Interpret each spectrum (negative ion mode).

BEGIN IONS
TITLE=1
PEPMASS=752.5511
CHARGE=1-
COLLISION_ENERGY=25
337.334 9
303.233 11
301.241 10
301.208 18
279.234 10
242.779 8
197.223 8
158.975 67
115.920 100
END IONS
No confident match or formula. Observed at 12.3 min.

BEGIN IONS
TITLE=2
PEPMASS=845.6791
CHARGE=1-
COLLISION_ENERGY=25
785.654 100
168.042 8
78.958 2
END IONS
Ion C47H94N2O8P-, likely [M+HCOO]- of C46H93N2O6P; structure open. Class: Sphingolipids. Confidence 0.91. Observed at 12.3 min.
Peaks: 168.042 = C4H11NO4P- | 785.654 = C45H90N2O6P-

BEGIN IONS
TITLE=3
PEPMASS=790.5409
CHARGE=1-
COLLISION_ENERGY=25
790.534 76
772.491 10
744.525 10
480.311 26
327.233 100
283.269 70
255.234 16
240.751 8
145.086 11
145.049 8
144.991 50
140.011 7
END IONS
Lipid PE 40:6 (C45H78NO8P, [M-H]-); chains and positions are not fixed. Confidence 0.94. Observed at 12.4 min.
Peaks: 140.011 = C2H7NO4P- | 144.991 = CH6O6P- | 145.086 = C7H13O3- | 327.233 = C22H31O2- | 480.311 = C30H42NO4- | 790.534 = C45H77NO8P- precursor

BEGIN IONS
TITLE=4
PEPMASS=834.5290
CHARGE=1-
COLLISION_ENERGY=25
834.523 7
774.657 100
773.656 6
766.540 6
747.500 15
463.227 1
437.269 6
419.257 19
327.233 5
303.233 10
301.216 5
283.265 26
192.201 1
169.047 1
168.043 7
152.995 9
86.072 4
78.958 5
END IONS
phosphatidylserine; PS 18:0_22:6; C46H78NO10P; [M-H]-. Chain lengths come from the fragments; sn-positions and double-bond positions are open. Observed at 12.3 min.
Peaks: 152.995 = C3H6O5P- | 168.043 = C4H11NO4P- | 283.265 = C18H35O2- | 301.216 = C20H29O2- | 303.233 = C20H31O2- | 327.233 = C22H31O2- | 419.257 = C21H40O6P- | 437.269 = C28H37O4- | 834.523 = C46H77NO10P- precursor

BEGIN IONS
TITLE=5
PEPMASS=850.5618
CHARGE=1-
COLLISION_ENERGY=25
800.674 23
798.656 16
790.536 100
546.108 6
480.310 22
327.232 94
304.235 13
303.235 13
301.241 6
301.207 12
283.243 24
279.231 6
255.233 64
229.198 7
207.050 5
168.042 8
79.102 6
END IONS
Fragments are those of a phosphatidylcholine. Mass fits PC 16:0_22:6, C46H80NO8P, as [M+HCOO]-. Observed at 12.3 min.
Peaks: 168.042 = C4H11NO4P- | 207.050 = C7H11O7- | 255.233 = C16H31O2- | 283.243 = C21H31- | 327.232 = C22H31O2-

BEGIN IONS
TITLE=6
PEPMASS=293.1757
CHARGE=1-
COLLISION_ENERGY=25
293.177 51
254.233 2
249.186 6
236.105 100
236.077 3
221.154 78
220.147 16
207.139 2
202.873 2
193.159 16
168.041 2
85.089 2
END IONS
The ion is C17H25O4-. Confidence 1.00. Observed at 12.3 min.
Peaks: 193.159 = C13H21O- | 220.147 = C14H20O2-• | 221.154 = C14H21O2- | 236.105 = C13H16O4-• | 249.186 = C16H25O2- | 293.177 = C17H25O4- precursor

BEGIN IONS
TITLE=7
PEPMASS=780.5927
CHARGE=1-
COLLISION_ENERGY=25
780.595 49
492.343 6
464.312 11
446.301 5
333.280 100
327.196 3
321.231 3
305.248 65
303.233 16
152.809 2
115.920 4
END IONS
Ion C45H83NO7P-, likely [M-H]- of C45H84NO7P; structure open. Class: Glycerophospholipids. Confidence 0.97. Observed at 12.3 min.
Peaks: 303.233 = C20H31O2- | 305.248 = C20H33O2- | 333.280 = C22H37O2- | 780.595 = C45H83NO7P- precursor

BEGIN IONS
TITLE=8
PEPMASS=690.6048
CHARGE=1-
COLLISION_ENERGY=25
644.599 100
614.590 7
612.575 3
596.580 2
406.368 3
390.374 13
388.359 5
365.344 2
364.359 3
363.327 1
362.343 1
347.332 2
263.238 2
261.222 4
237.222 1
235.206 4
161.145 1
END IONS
The ion is C43H80NO5-. Confidence 1.00. Observed at 12.3 min.
Peaks: 388.359 = C26H46NO- | 390.374 = C26H48NO- | 644.599 = C42H78NO3-

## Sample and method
Species: Mus musculus
Acquired on: Thermo Q Exactive Plus Orbitrap
Study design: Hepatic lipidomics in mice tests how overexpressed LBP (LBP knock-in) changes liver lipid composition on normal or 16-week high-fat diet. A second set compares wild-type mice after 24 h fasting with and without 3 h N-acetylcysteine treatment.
Treatment: 24 h fasting, no NAC
Material: liver
Method: negative mode, reversed phase C18
Genotype: wild type
This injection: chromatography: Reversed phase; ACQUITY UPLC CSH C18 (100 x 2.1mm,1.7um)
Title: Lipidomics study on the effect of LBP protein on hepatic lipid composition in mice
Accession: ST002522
